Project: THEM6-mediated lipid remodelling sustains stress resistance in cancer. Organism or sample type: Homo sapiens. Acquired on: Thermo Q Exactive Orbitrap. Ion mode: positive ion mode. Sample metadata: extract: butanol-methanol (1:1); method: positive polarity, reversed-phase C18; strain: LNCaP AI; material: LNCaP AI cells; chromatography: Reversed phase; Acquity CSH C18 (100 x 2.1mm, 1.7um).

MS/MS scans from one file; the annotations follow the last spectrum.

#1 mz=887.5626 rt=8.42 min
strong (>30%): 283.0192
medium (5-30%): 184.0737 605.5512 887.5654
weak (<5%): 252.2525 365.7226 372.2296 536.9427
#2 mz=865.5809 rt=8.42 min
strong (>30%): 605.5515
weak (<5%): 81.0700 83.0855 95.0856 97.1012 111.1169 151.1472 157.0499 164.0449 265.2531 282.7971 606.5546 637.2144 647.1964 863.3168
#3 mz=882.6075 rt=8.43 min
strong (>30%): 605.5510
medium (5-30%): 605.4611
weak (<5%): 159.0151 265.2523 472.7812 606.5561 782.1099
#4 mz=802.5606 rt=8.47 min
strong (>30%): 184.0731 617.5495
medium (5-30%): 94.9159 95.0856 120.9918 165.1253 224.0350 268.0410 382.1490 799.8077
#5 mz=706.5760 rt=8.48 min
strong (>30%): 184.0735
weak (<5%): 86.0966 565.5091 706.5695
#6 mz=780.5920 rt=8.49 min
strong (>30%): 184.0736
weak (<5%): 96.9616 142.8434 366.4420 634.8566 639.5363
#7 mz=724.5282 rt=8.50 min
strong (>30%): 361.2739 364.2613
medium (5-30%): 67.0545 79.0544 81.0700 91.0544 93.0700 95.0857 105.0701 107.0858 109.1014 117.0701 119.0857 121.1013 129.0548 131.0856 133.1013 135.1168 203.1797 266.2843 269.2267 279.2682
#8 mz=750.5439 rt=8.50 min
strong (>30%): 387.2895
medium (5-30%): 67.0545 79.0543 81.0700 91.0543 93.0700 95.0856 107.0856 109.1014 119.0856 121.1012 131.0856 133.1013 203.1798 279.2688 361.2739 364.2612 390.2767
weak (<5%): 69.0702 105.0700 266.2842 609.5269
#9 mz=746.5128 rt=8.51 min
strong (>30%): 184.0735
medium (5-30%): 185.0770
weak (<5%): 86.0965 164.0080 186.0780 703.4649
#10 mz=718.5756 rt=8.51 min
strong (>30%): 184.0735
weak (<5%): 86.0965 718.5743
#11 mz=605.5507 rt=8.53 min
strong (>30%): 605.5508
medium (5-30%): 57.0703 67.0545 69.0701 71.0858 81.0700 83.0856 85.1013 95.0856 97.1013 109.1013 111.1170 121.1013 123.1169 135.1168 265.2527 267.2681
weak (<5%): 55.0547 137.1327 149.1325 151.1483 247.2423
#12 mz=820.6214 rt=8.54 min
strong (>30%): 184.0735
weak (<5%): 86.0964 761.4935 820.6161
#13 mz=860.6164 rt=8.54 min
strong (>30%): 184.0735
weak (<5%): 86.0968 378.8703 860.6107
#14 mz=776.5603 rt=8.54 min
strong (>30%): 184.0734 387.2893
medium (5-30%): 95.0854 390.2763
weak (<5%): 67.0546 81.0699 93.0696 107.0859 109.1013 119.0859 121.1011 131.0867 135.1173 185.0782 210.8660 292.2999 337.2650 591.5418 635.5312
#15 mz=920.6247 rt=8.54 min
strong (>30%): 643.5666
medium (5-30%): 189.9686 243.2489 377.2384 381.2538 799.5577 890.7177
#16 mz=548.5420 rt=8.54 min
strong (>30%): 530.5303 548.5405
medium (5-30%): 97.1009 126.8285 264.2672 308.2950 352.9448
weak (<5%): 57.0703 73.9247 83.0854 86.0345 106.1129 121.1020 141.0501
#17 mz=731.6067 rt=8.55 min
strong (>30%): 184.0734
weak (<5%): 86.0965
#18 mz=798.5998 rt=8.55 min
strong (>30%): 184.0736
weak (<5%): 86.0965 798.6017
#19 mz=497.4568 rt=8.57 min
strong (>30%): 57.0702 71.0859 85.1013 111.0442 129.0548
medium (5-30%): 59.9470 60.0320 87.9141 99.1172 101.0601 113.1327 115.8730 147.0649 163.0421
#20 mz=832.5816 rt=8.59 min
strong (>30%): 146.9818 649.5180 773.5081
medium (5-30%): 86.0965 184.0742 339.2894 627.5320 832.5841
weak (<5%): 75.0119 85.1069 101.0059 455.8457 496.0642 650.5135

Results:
1 (887.5626): C45H85NaO13P+; most likely C45H85O13P as [M+Na]+. No structure assigned. Likely class: Glycerophospholipids.
2 (865.5809): [M+H]+ of PI 36:1, C45H85O13P.
3 (882.6075): phosphatidylinositol; PI 36:1; C45H85O13P; [M+NH4]+.
4 (802.5606): Fragments are those of a phosphatidylserine. Mass fits PS 37:2, C43H80NO10P, as [M+H]+. Sum composition; the individual chains are not resolved.
5 (706.5760): [M+H]+ of PC O-31:0, C39H80NO7P.
6 (780.5920): Fragments: 639.5363 C42H71O4+, 184.0736 C5H15NO4P+. The ion is C45H83NO7P+. Likely class: Glycerophospholipids.
7 (724.5282): The ion is C41H75NO7P+. Likely class: Glycerophospholipids.
8 (750.5439): Fragments: 387.2895 C25H39O3+, 364.2612 C18H39NO4P+, 361.2739 C23H37O3+. The ion is C43H77NO7P+. Likely class: Glycerophospholipids.
9 (746.5128): The ion is C41H74NNaO7P+. Likely class: Glycerophospholipids. This ion alone may not settle the call.
10 (718.5756): C40H81NO7P+; most likely C40H80NO7P as [M+H]+. No structure assigned. Likely class: Glycerophospholipids.
11 (605.5507): Main product ions: 97.1013 C7H13+, 95.0856 C7H11+, 81.0700 C6H9+. The ion is C39H73O4+. Likely class: Glycerolipids.
12 (820.6214): C48H87NO7P+; most likely C48H86NO7P as [M+H]+. No structure assigned. Likely class: Glycerophospholipids.
13 (860.6164): The ion is C50H87NO8P+. Likely class: Glycerophospholipids.
14 (776.5603): Main product ions: 390.2763 C20H41NO4P+, 387.2893 C25H39O3+, 292.2999 C20H38N+, 184.0734 C5H15NO4P+, 119.0859 C9H11+, 95.0854 C7H11+. The ion is C45H79NO7P+. Likely class: Glycerophospholipids.
15 (920.6247): phosphatidylinositol; PI 39:3; C48H87O13P; [M+NH4]+.
16 (548.5420): The ion is C36H70NO2+.
Ranked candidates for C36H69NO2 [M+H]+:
N-(3-hydroxyoctadec-4-en-2-yl)octadec-9-enamide, CCCCCCCCC=CCCCCCCCC(=O)NC(C)C(O)C=CCCCCCCCCCCCCC 0.17
2-amino-1-[(9Z,12Z)-octadeca-9,12-dienoxy]octadec-4-en-3-ol, CCCCCC=CCC=CCCCCCCCCOCC(N)C(O)C=CCCCCCCCCCCCCC 0.14
none of these 0.69
17 (731.6067): The ion is C41H84N2O6P+. Likely class: Sphingolipids.
18 (798.5998): Tentative composition C45H85NO8P+.
19 (497.4568): The ion is C31H61O4+. Likely class: Fatty Acyls.
20 (832.5816): Fragments: 773.5081 C43H75NaO8P+, 146.9818 C2H5NaO4P+. C46H84NNaO8P+; most likely C46H84NO8P as [M+Na]+. No structure assigned. Likely class: Glycerophospholipids.
